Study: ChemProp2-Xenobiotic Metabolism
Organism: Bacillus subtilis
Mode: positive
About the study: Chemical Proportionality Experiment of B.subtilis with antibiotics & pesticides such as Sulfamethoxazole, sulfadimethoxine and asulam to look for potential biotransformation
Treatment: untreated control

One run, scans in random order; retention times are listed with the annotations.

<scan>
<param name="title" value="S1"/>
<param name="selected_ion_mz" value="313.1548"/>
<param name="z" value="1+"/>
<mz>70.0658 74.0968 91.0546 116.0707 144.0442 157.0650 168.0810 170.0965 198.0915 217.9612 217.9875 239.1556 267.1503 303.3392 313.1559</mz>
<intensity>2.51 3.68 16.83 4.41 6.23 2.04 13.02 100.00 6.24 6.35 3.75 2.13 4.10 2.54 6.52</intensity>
<annotation>"" "" "C7H7+" "C5H10NO2+" "C9H6NO+" "" "C12H10N+" "C12H12N+" "C13H12NO+" "" "" "" "C17H19N2O+" "" "C18H21N2O3+ (precursor)"</annotation>
</scan>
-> C18H21N2O3+; most likely C18H20N2O3 as [M+H]+. No structure assigned. Likely class: Carboxylic acids and derivatives. Retention time: 3.7 min.

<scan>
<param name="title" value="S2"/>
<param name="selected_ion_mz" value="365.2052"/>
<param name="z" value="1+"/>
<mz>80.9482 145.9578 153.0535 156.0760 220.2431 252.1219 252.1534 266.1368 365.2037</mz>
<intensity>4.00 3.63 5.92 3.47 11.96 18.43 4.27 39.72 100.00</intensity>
<annotation>"" "" "" "" "" "C11H19NNaO4+" "" "C12H21NNaO4+" "C17H30N2NaO5+ (precursor)"</annotation>
</scan>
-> C17H30N2NaO5+; most likely C17H30N2O5 as [M+Na]+. No structure assigned. Retention time: 4.0 min.
Chance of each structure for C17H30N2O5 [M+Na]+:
0.10 CC(C)CC(=O)C(=O)NC(CC(C)C)C(=O)NC(C(=O)O)C(C)C (in silico)
0.06 CCC(C)C(NC(=O)C(=O)CC(C)C)C(=O)NC(C(=O)O)C(C)C (in silico)
0.84 none of these

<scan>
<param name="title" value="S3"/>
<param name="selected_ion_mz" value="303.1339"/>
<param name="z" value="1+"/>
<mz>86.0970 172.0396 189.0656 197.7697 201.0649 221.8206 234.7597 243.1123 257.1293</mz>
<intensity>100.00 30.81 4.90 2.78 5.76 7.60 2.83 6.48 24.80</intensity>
<annotation>"C5H12N+" "C10H6NO2+" "C10H9N2O2+" "" "" "" "" "C14H15N2O2+" "C15H17N2O2+"</annotation>
</scan>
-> C16H19N2O4+; most likely C16H18N2O4 as [M+H]+. No structure assigned. Retention time: 4.0 min.
Chance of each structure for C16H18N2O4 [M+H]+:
0.14 CC(C)CC(NC(=O)C(C#N)=Cc1ccc(O)cc1)C(=O)O (in silico)
0.04 CC(C)CC(N=Cc1nc(-c2ccccc2)oc1O)C(=O)O
0.04 CCC(C)C(NC(=O)C(C#N)=Cc1ccc(O)cc1)C(=O)O (in silico)
0.78 none of these

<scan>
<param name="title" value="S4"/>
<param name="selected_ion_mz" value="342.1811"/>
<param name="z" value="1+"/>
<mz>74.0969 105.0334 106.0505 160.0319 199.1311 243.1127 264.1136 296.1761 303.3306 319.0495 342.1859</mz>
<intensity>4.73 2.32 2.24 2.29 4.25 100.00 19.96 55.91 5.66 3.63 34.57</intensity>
<annotation>"C4H12N+" "" "" "" "" "C14H15N2O2+" "C16H14N3O+" "C18H22N3O+" "" "" "C19H24N3O3+ (precursor)"</annotation>
</scan>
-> Formula C19H23N3O3 ([M+H]+), rings plus double bonds: 10. No structure assigned. Retention time: 4.4 min.

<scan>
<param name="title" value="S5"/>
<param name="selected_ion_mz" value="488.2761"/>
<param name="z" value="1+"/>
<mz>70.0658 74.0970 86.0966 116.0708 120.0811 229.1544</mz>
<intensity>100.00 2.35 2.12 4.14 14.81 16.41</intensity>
<annotation>"C4H8N+" "" "" "C5H10NO2+" "C8H10N+" "C11H21N2O3+"</annotation>
</scan>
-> Ion formula C26H38N3O6+; adduct and structure open. Retention time: 4.5 min.

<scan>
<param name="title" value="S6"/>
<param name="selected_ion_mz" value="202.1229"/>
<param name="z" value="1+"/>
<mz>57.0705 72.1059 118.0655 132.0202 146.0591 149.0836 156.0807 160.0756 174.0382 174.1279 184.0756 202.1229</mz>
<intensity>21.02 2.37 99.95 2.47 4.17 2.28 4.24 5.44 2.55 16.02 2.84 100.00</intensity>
<annotation>"C4H9+" "" "C8H8N+" "" "" "" "C11H10N+" "C10H10NO+" "" "C12H16N+" "" "C13H16NO+ (precursor)"</annotation>
</scan>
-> C13H16NO+; most likely C13H15NO as [M+H]+. No structure assigned. Retention time: 3.7 min.
Chance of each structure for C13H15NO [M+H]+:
0.10 1-(1H-indol-3-yl)-2-methylbutan-1-one, CCC(C)C(=O)c1c[nH]c2ccccc12
0.90 none of these

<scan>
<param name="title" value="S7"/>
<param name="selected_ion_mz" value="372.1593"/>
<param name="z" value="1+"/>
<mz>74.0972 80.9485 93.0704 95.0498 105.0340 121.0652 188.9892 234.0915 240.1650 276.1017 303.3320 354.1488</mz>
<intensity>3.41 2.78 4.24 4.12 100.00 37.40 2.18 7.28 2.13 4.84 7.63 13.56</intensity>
<annotation>"" "" "C7H9+" "C6H7O+" "C7H5O+" "C8H9O+" "" "C16H12NO+" "" "C18H14NO2+" "" "C24H20NO2+"</annotation>
</scan>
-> Ion formula C24H22NO3+; adduct and structure open. Retention time: 4.2 min.

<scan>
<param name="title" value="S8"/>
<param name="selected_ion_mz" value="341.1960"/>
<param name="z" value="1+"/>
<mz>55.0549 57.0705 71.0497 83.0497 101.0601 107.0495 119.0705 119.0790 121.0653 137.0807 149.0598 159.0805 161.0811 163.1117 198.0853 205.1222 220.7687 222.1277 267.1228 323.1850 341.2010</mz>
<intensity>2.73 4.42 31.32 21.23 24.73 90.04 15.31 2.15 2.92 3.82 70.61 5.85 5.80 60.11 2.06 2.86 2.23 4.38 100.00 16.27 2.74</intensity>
<annotation>"" "C4H9+" "C4H7O+" "C5H7O+" "C5H9O2+" "C7H7O+" "C5H11O3+" "" "" "" "C9H9O2+" "C11H11O+" "C7H13O4+" "C11H15O+" "" "" "" "" "C14H19O5+" "C18H27O5+" ""</annotation>
</scan>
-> Ion formula C18H29O6+; adduct and structure open. Likely class: Benzene and substituted derivatives. Retention time: 4.4 min.

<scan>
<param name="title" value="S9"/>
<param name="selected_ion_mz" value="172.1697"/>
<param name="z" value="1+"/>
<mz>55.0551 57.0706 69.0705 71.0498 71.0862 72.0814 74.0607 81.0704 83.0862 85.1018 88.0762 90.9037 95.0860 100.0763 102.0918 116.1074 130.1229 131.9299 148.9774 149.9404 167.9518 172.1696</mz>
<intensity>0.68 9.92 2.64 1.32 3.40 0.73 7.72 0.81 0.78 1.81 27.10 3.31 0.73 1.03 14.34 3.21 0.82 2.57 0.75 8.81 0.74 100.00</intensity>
<annotation>"" "C4H9+" "C5H9+" "C4H7O+" "C5H11+" "" "C3H8NO+" "" "" "C6H13+" "C4H10NO+" "" "" "" "C5H12NO+" "C6H14NO+" "" "" "" "" "" "C10H22NO+ (precursor)"</annotation>
</scan>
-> C10H22NO+; most likely C10H21NO as [M+H]+. No structure assigned. Retention time: 4.2 min.
Chance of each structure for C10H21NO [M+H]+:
0.49 Decanamide, CCCCCCCCCC(N)=O
0.51 none of these

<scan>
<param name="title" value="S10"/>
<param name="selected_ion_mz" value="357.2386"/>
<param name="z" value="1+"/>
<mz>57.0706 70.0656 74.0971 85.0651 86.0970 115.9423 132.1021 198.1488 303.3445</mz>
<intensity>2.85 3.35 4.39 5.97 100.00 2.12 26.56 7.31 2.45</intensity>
<annotation>"" "" "C4H12N+" "C5H9O+" "C5H12N+" "" "C6H14NO2+" "C11H20NO2+" ""</annotation>
</scan>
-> C18H33N2O5+; most likely C18H32N2O5 as [M+H]+. No structure assigned. Likely class: Carboxylic acids and derivatives. Retention time: 4.4 min.

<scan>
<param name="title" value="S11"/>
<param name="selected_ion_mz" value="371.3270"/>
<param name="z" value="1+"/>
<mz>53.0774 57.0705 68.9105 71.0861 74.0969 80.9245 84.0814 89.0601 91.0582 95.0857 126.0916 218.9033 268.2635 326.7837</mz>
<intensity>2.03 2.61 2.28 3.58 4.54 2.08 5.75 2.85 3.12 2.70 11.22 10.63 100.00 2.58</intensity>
<annotation>"" "" "" "" "C4H12N+" "" "C5H10N+" "" "" "" "C7H12NO+" "" "C17H34NO+" ""</annotation>
</scan>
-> Ion formula C21H43N2O3+; adduct and structure open. Retention time: 4.6 min.

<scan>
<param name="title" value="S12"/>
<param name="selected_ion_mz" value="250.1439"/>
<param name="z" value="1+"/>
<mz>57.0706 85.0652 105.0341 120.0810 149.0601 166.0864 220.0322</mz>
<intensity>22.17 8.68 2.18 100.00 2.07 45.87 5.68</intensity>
<annotation>"C4H9+" "C5H9O+" "" "C8H10N+" "" "C9H12NO2+" ""</annotation>
</scan>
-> Ion formula C14H20NO3+; adduct and structure open. Likely class: Carboxylic acids and derivatives. Retention time: 4.0 min.

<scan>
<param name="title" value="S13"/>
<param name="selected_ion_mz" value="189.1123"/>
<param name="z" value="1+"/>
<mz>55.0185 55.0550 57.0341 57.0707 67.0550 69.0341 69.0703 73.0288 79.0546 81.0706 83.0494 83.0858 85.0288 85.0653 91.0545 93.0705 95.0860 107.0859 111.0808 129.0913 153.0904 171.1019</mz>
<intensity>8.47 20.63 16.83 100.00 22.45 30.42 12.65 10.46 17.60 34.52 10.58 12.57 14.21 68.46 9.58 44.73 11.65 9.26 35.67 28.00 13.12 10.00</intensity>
<annotation>"C3H3O+" "C4H7+" "C3H5O+" "C4H9+" "C5H7+" "C4H5O+" "C5H9+" "C3H5O2+" "C6H7+" "C6H9+" "C5H7O+" "C6H11+" "C4H5O2+" "C5H9O+" "C7H7+" "C7H9+" "C7H11+" "C8H11+" "C7H11O+" "C7H13O2+" "C9H13O2+" "C9H15O3+"</annotation>
</scan>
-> Ion formula C9H17O4+; adduct and structure open. Retention time: 4.3 min.

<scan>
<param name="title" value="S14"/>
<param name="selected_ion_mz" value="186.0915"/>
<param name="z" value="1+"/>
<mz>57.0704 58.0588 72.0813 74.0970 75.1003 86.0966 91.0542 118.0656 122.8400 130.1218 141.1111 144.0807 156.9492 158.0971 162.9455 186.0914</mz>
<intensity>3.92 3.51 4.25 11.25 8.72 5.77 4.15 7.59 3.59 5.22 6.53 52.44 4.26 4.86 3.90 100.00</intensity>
<annotation>"" "" "" "" "" "" "C7H7+" "C8H8N+" "" "" "" "C10H10N+" "" "C11H12N+" "" "C12H12NO+ (precursor)"</annotation>
</scan>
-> Ion formula C12H12NO+; adduct and structure open. Retention time: 3.7 min.

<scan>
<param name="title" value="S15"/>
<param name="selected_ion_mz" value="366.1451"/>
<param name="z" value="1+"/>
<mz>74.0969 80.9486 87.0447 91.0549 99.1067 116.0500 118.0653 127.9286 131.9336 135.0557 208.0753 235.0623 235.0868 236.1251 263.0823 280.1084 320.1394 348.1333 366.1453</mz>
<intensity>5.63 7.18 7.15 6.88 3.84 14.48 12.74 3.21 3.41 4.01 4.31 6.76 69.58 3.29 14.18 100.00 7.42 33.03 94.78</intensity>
<annotation>"C4H12N+" "" "C4H7O2+" "C7H7+" "" "C8H6N+" "C8H8N+" "" "" "C7H7N2O+" "C14H10NO+" "" "C15H11N2O+" "" "C16H11N2O2+" "C16H14N3O2+" "C19H18N3O2+" "" "C20H20N3O4+ (precursor)"</annotation>
</scan>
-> C20H20N3O4+; most likely C20H19N3O4 as [M+H]+. No structure assigned. Retention time: 4.1 min.

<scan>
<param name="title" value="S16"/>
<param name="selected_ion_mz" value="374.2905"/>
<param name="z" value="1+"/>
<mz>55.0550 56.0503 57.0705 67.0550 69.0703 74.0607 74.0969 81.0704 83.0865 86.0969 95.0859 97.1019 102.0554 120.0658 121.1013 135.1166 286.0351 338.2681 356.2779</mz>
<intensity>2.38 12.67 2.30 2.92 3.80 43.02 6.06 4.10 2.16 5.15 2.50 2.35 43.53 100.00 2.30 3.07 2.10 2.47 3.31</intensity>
<annotation>"" "C3H6N+" "" "" "" "C3H8NO+" "C4H12N+" "C6H9+" "" "C5H12N+" "" "" "C4H8NO2+" "C4H10NO3+" "" "" "" "" ""</annotation>
</scan>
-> C20H40NO5+; most likely C20H39NO5 as [M+H]+. No structure assigned. Retention time: 4.5 min.
Chance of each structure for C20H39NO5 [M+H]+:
0.05 CC(O)C(NC(=O)CCCCCCCCCCCCCCCO)C(=O)O (in silico)
0.05 CCCCCCC(O)CCCCCCCCC(=O)NC(C(=O)O)C(C)O (in silico)
0.03 CCCCCCCCCCCCCCC(O)C(=O)NC(C(=O)O)C(C)O (in silico)
0.87 none of these

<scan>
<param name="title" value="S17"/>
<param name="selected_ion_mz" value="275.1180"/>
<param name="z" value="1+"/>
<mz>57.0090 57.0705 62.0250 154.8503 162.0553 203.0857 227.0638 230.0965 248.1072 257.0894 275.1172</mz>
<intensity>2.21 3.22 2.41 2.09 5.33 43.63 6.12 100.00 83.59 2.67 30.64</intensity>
<annotation>"" "" "" "" "" "C16H11+" "" "C17H12N+" "C17H14NO+" "" "C18H15N2O+ (precursor)"</annotation>
</scan>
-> Level 4: C18H14N2O | [M+H]+. Retention time: 4.4 min.

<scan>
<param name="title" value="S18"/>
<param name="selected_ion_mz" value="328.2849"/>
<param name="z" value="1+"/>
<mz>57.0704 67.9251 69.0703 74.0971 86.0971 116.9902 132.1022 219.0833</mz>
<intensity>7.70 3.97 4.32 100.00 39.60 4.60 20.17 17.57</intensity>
<annotation>"C4H9+" "" "C5H9+" "C4H12N+" "C5H12N+" "" "C6H14NO2+" ""</annotation>
</scan>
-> C19H38NO3+; most likely C19H37NO3 as [M+H]+. No structure assigned. Likely class: Carboxylic acids and derivatives. Retention time: 4.2 min.

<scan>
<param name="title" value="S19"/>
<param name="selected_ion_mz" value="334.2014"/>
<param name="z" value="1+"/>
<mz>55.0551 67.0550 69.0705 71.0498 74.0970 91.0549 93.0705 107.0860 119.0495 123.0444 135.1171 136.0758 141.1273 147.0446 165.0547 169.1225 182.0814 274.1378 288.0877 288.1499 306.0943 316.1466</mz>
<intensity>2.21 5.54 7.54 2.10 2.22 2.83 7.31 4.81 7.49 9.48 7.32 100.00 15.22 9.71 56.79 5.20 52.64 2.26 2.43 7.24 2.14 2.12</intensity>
<annotation>"" "C5H7+" "C5H9+" "" "" "" "C7H9+" "C8H11+" "C8H7O+" "C7H7O2+" "C10H15+" "C8H10NO+" "C9H17O+" "C9H7O2+" "C9H9O3+" "C10H17O2+" "C9H12NO3+" "" "" "" "" ""</annotation>
</scan>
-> C19H28NO4+; most likely C19H27NO4 as [M+H]+. No structure assigned. Likely class: Carboxylic acids and derivatives. Retention time: 4.0 min.

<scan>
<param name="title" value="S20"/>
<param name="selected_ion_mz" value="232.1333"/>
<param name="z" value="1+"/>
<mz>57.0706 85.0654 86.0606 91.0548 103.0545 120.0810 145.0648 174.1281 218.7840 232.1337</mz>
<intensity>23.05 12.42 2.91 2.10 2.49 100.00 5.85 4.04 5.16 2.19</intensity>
<annotation>"C4H9+" "C5H9O+" "" "" "" "C8H10N+" "C10H9O+" "C12H16N+" "" "C14H18NO2+ (precursor)"</annotation>
</scan>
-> Ion formula C14H18NO2+; adduct and structure open. Retention time: 4.0 min.
Chance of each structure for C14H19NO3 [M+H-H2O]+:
0.16 2-pentanamido-3-phenylpropanoic acid, CCCCC(=O)NC(Cc1ccccc1)C(=O)O
0.84 none of these

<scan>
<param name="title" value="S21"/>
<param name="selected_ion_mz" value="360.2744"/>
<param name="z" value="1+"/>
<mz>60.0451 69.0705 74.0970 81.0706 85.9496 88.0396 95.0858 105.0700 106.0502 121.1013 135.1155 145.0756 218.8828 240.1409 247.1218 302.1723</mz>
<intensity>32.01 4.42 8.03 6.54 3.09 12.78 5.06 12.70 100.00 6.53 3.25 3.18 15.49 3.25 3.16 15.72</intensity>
<annotation>"C2H6NO+" "C5H9+" "C4H12N+" "C6H9+" "" "C3H6NO2+" "C7H11+" "C8H9+" "C3H8NO3+" "C9H13+" "" "" "" "" "" ""</annotation>
</scan>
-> C19H38NO5+; most likely C19H37NO5 as [M+H]+. No structure assigned. Likely class: Carboxylic acids and derivatives. Retention time: 4.3 min.

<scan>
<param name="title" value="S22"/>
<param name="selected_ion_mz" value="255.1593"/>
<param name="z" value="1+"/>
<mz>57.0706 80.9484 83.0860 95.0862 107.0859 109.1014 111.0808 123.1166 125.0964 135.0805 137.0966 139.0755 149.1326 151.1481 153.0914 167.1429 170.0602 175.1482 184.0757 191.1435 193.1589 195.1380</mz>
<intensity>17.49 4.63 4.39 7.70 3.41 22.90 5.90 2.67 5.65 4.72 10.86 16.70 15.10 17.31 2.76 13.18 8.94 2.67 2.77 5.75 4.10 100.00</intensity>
<annotation>"C4H9+" "" "C6H11+" "C7H11+" "" "C8H13+" "C7H11O+" "" "C8H13O+" "C9H11O+" "C9H13O+" "C8H11O2+" "C11H17+" "C11H19+" "" "C11H19O+" "" "" "" "C13H19O+" "C13H21O+" "C12H19O2+"</annotation>
</scan>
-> C14H23O4+; most likely C14H22O4 as [M+H]+. No structure assigned. Retention time: 3.9 min.

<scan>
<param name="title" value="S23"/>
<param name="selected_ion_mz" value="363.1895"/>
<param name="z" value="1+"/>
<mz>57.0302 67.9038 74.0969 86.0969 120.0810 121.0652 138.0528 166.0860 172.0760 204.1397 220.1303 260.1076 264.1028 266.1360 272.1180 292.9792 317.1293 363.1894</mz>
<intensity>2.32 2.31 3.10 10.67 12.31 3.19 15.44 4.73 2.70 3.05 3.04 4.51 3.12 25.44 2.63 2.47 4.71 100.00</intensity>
<annotation>"" "" "C4H12N+" "C5H12N+" "C8H10N+" "C8H9O+" "C5H9NNaO2+" "C9H12NO2+" "C11H10NO+" "" "C11H19NNaO2+" "" "" "C12H21NNaO4+" "" "" "" "C17H28N2NaO5+ (precursor)"</annotation>
</scan>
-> C17H28N2NaO5+; most likely C17H28N2O5 as [M+Na]+. No structure assigned. Likely class: Carboxylic acids and derivatives. Retention time: 3.8 min.
